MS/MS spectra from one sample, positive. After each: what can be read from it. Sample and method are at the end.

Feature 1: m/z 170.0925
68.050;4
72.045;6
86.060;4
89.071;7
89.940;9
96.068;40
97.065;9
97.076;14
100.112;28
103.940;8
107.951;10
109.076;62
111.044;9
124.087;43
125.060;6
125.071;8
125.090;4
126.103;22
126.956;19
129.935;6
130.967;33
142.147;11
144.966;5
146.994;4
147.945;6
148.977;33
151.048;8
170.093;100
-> C7H12N3O2+; most likely C7H11N3O2 as [M+H]+. No structure assigned. Likely class: Carboxylic acids and derivatives. Retention 0.4 min.
Annotated peaks: 68.050 = C4H6N+ (loss of C3H6N2O2) | 72.045 = C3H6NO+ (loss of C4H6N2O) | 86.060 = C4H8NO+ (loss of C3H4N2O) | 89.071 = C3H9N2O+ (loss of C4H3NO) | 97.065 = C6H9O+ (loss of CH3N3O) | 97.076 = C5H9N2+ (loss of C2H3NO2) | 109.076 = C6H9N2+ (loss of CH3NO2) | 111.044 = C6H7O2+ (loss of CH5N3) | 124.087 = C6H10N3+ (loss of CH2O2) | 125.071 = C6H9N2O+ (loss of CH3NO) | 126.103 = C6H12N3+ (loss of CO2) | 170.093 = C7H12N3O2+ (precursor)
Ranked candidates for C7H11N3O2 [M+H]+: 1-Methyl-L-histidine, Cn1cnc(CC(N)C(=O)O)c1 45% | 3-methylhistidine, Cn1cncc1CC(N)C(=O)O 39% | not listed 16%

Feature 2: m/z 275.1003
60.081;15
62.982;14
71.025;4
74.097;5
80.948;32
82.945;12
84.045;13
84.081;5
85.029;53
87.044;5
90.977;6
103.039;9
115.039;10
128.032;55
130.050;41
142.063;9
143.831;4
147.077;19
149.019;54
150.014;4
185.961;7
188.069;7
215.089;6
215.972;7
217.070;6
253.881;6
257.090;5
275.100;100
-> C12H16N2NaO4+; most likely C12H16N2O4 as [M+Na]+. No structure assigned. Likely class: Carboxylic acids and derivatives. Retention 0.5 min.
Annotated peaks: 60.081 = C3H10N+ | 71.025 = C2H3N2O+ | 74.097 = C4H12N+ | 84.045 = C4H6NO+ (loss of C8H10NNaO3) | 84.081 = C5H10N+ (loss of C7H6NNaO4) | 85.029 = C4H5O2+ (loss of C8H11N2NaO2) | 87.044 = C4H7O2+ (loss of C8H9N2NaO2) | 103.039 = C4H7O3+ (loss of C8H9N2NaO) | 115.039 = C5H7O3+ (loss of C7H9N2NaO) | 128.032 = C3H7NNaO3+ (loss of C9H9NO) | 130.050 = C5H8NO3+ (loss of C7H8NNaO) | 142.063 = C8H9NNa+ (loss of C4H7NO4) | 147.077 = C5H11N2O3+ (loss of C7H5NaO) | 188.069 = C9H11NNaO2+ (loss of C3H5NO2) | 217.070 = C10H12NNaO3+• | 257.090 = C12H14N2NaO3+ (loss of H2O) | 275.100 = C12H16N2NaO4+ (precursor)
Ranked candidates for C12H16N2O4 [M+Na]+: H-Phe-Ser-OH, NC(Cc1ccccc1)C(=O)NC(CO)C(=O)O 5% | Ser-phe, NC(CO)C(=O)NC(Cc1ccccc1)C(=O)O 5% | not listed 90%

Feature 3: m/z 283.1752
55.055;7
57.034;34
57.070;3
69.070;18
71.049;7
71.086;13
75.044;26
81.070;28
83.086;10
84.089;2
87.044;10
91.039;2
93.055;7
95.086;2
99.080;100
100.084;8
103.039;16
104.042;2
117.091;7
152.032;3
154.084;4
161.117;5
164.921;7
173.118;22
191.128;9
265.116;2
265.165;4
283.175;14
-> C12H27O7+; most likely C12H26O7 as [M+H]+. No structure assigned. Retention 1.1 min.
Annotated peaks: 55.055 = C4H7+ | 57.034 = C3H5O+ | 69.070 = C5H9+ | 71.049 = C4H7O+ | 71.086 = C5H11+ | 75.044 = C3H7O2+ | 81.070 = C6H9+ | 83.086 = C6H11+ | 87.044 = C4H7O2+ (loss of C8H20O5) | 93.055 = C3H9O3+ (loss of C9H18O4) | 99.080 = C6H11O+ (loss of C6H16O6) | 103.039 = C4H7O3+ (loss of C8H20O4) | 117.091 = C6H13O2+ (loss of C6H14O5) | 161.117 = C8H17O3+ (loss of C4H10O4) | 173.118 = C9H17O3+ (loss of C3H10O4) | 191.128 = C9H19O4+ (loss of C3H8O3) | 283.175 = C12H27O7+ (precursor)
Ranked candidates for C12H26O7 [M+H]+: CCC(CO)(COCC(O)CO)COCC(O)CO 47% | CCC(CO)(COC(CO)CO)COC(CO)CO (in silico) 4% | not listed 49%

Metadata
Species: Homo sapiens
MS platform: Q Exactive
Study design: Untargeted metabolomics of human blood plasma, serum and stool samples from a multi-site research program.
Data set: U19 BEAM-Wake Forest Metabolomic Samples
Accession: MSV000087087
